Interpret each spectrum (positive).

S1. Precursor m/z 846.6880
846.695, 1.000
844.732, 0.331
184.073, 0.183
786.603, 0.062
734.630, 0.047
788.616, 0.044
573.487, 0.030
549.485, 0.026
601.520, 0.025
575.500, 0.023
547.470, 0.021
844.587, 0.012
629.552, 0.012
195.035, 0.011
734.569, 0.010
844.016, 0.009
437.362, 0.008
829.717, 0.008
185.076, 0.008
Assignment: Lipid: PC 40:0 (C48H96NO8P, [M+H]+). Retention 8.9 min.
Peaks:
- 184.073 C5H15NO4P+
- 549.485 C35H65O4+
- 788.616 C44H87NO8P+
- 846.695 precursor

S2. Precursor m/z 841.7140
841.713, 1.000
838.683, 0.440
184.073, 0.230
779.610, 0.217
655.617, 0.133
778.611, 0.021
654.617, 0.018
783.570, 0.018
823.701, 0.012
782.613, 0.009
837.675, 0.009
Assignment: Fragments are those of a sphingomyelin. Mass fits SM 44:2;O2, C49H97N2O6P, as [M+H]+. Only the total of carbons and double bonds is known. Retention 8.3 min.
Peaks:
- 184.073 C5H15NO4P+
- 655.617 C41H84O3P+
- 841.713 precursor

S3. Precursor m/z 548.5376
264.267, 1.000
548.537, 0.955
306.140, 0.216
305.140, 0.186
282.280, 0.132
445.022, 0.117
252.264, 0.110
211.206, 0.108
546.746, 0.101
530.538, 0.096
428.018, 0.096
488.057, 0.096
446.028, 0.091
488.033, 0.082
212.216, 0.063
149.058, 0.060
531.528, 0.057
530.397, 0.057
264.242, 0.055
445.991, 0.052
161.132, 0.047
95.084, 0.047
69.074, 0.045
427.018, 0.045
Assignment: Head-group and chain ions give ceramide: Cer 18:1;O2/18:0, C36H71NO3, [M+H-H2O]+. Retention 8.8 min.
Peaks:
- 161.132 C12H17+
- 211.206 C14H27O+
- 264.267 C18H34N+
- 282.280 C18H36NO+
- 548.537 precursor

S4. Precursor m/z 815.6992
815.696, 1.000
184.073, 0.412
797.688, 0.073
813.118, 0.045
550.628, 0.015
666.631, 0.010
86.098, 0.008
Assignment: SM 42:1;O2, C47H95N2O6P, [M+H]+; sphingomyelin by its class-specific fragments. Retention 8.3 min.
Peaks:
- 184.073 C5H15NO4P+
- 797.688 C47H94N2O5P+
- 815.696 precursor

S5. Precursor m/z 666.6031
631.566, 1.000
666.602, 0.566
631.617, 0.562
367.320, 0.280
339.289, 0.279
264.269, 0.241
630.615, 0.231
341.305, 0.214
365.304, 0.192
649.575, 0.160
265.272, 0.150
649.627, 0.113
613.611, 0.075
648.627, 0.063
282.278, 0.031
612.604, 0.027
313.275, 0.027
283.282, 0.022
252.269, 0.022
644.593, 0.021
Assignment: The ion is C41H80NO5+. Class: Glycerolipids. Retention 8.5 min.
Peaks:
- 264.269 C18H34N+
- 339.289 C21H39O3+
- 341.305 C21H41O3+
- 365.304 C23H41O3+
- 367.320 C23H43O3+
- 631.566 C41H75O4+
- 649.575 C41H77O5+
- 666.602 precursor

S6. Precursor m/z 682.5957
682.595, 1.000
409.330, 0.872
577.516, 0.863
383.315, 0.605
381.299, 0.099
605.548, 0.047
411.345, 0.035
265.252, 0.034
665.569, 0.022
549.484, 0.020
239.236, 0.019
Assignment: [M+NH4]+ of TG 38:1, C41H76O6 (rule-based lipid annotation). Retention 8.8 min.
Peaks:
- 381.299 C23H41O4+
- 383.315 C23H43O4+
- 409.330 C25H45O4+
- 577.516 C37H69O4+
- 605.548 C39H73O4+
- 682.595 precursor

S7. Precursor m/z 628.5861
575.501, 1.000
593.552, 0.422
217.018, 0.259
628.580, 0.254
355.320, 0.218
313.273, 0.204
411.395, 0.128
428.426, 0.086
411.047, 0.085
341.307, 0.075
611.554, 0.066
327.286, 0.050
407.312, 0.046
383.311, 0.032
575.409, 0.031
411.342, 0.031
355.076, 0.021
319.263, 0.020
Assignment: Level 3: DG 35:0 | C38H74O5 | [M+NH4]+. Retention 8.5 min.
Peaks:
- 313.273 C19H37O3+
- 341.307 C21H41O3+
- 355.320 C22H43O3+
- 593.552 C38H73O4+

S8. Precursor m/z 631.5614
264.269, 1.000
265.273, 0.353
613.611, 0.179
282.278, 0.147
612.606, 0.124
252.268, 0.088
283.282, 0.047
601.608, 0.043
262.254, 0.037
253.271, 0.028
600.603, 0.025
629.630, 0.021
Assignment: No annotation. Retention 8.5 min.

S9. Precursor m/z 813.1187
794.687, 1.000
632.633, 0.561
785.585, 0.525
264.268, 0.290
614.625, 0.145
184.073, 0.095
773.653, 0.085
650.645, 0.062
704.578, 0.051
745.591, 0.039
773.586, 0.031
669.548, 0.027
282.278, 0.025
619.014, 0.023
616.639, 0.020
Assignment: Unknown. Retention 8.3 min.

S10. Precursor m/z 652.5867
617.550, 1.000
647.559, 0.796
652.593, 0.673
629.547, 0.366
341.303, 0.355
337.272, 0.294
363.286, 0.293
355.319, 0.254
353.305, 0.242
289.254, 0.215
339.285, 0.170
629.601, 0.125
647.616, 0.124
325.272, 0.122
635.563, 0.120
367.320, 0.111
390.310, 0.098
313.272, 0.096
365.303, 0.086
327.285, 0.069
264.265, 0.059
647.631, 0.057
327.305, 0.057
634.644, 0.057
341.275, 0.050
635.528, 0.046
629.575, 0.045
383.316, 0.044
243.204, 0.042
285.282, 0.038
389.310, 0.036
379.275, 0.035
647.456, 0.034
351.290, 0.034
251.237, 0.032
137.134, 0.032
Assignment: DG 37:2, C40H74O5, [M+NH4]+; diacylglycerol by its class-specific fragments. Retention 8.3 min.
Peaks:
- 289.254 C20H33O+
- 313.272 C19H37O3+
- 325.272 C20H37O3+
- 327.305 C24H39+
- 337.272 C21H37O3+
- 353.305 C22H41O3+
- 355.319 C22H43O3+
- 365.303 C23H41O3+
- 367.320 C23H43O3+
- 383.316 C23H43O4+
- 617.550 C40H73O4+
- 635.563 C40H75O5+
- 652.593 precursor

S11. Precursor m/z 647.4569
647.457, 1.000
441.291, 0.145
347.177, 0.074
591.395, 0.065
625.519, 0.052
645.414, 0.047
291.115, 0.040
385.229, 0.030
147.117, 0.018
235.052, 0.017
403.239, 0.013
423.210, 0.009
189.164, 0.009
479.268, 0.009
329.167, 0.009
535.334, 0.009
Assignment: Likely formula C42H63O3P ([M+H]+, ion C42H64O3P+). Class: Benzene and substituted derivatives. Retention 9.0 min.
Peaks:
- 147.117 C11H15+
- 189.164 C14H21+
- 235.052 C12H12O3P+
- 291.115 C16H20O3P+
- 347.177 C20H28O3P+
- 403.239 C24H36O3P+
- 423.210 C26H32O3P+
- 479.268 C30H40O3P+
- 535.334 C34H48O3P+
- 591.395 C38H56O3P+
- 647.457 precursor
Possible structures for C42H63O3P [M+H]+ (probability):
- Irgafos 168, CC(C)(C)c1ccc(OP(Oc2ccc(C(C)(C)C)cc2C(C)(C)C)Oc2ccc(C(C)(C)C)cc2C(C)(C)C)c(C(C)(C)C)c1 (0.40)
- tris(3,5-ditert-butylphenyl) phosphite, CC(C)(C)c1cc(OP(Oc2cc(C(C)(C)C)cc(C(C)(C)C)c2)Oc2cc(C(C)(C)C)cc(C(C)(C)C)c2)cc(C(C)(C)C)c1 (0.03)
- none of these (0.57)

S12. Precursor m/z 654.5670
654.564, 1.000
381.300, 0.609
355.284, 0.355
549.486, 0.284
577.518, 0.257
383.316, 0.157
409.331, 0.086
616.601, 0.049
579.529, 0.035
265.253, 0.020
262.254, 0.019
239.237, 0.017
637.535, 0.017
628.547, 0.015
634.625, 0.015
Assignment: The ion is C39H76NO6+. Class: Glycerolipids. Retention 8.3 min.
Peaks:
- 355.284 C21H39O4+
- 381.300 C23H41O4+
- 383.316 C23H43O4+
- 409.331 C25H45O4+
- 549.486 C35H65O4+
- 577.518 C37H69O4+
- 654.564 precursor

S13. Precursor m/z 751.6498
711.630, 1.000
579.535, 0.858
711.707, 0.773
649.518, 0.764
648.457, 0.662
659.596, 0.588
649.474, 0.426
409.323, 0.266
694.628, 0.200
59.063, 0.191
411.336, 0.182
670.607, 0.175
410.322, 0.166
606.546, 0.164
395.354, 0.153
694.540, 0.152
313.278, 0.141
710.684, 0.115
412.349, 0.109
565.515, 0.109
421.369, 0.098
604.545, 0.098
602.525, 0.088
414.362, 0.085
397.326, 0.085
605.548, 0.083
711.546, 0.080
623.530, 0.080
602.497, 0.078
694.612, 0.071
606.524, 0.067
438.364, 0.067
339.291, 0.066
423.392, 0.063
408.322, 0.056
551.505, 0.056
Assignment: No annotation. Retention 8.9 min.

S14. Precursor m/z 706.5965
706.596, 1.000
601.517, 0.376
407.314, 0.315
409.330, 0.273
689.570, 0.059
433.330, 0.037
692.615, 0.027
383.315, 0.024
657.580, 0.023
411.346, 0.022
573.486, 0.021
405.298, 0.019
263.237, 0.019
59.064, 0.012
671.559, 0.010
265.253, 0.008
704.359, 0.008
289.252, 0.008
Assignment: Likely formula C43H76O6 ([M+NH4]+, ion C43H80NO6+). Class: Glycerolipids. Retention 8.6 min.
Peaks:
- 263.237 C18H31O+
- 383.315 C23H43O4+
- 405.298 C25H41O4+
- 407.314 C25H43O4+
- 409.330 C25H45O4+
- 411.346 C25H47O4+
- 433.330 C27H45O4+
- 573.486 C37H65O4+
- 601.517 C39H69O4+
- 689.570 C43H77O6+
- 706.596 precursor

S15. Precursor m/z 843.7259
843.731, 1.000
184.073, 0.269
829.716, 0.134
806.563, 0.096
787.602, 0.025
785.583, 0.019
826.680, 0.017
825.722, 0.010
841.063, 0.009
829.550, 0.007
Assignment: [M+H]+ of SM 44:1;O2, C49H99N2O6P (rule-based lipid annotation). Retention 8.9 min.
Peaks:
- 184.073 C5H15NO4P+
- 829.716 C48H98N2O6P+
- 843.731 precursor

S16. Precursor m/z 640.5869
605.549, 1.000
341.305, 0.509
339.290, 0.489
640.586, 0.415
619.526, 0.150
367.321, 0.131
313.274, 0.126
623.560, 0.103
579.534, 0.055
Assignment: diacylglycerol; DG 18:0_18:1; C39H74O5; [M+NH4]+. Retention 8.4 min.
Peaks:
- 313.274 C19H37O3+
- 339.290 C21H39O3+
- 341.305 C21H41O3+
- 367.321 C23H43O3+
- 579.534 C37H71O4+
- 605.549 C39H73O4+
- 623.560 C39H75O5+
- 640.586 precursor

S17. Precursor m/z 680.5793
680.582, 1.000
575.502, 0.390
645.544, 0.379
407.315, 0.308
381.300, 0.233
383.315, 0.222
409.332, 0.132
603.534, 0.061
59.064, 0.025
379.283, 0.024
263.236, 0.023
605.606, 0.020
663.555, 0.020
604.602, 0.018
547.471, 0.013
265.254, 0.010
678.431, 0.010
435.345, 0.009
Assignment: Level 3: TG 38:2 | C41H74O6 | [M+NH4]+. Retention 8.4 min.
Peaks:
- 263.236 C18H31O+
- 379.283 C23H39O4+
- 381.300 C23H41O4+
- 383.315 C23H43O4+
- 407.315 C25H43O4+
- 409.332 C25H45O4+
- 575.502 C37H67O4+
- 603.534 C39H71O4+
- 645.544 C41H73O5+
- 663.555 C41H75O6+
- 680.582 precursor

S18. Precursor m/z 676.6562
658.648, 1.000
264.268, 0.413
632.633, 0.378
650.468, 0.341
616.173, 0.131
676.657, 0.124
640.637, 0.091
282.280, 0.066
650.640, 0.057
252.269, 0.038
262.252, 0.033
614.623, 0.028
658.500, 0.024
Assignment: Head-group and chain ions give ceramide: Cer 18:1;O2/26:1, C44H85NO3, [M+H]+. Retention 8.9 min.
Peaks:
- 264.268 C18H34N+
- 282.280 C18H36NO+
- 632.633 C42H82NO2+
- 640.637 C44H82NO+
- 658.648 C44H84NO2+
- 676.657 precursor

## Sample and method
Sample origin: Rattus norvegicus
Preparation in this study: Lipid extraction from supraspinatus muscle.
Run details: health: rotator cuff tear; setting: left shoulder; time: 60 days after surgery; material: supraspinatus muscle
Data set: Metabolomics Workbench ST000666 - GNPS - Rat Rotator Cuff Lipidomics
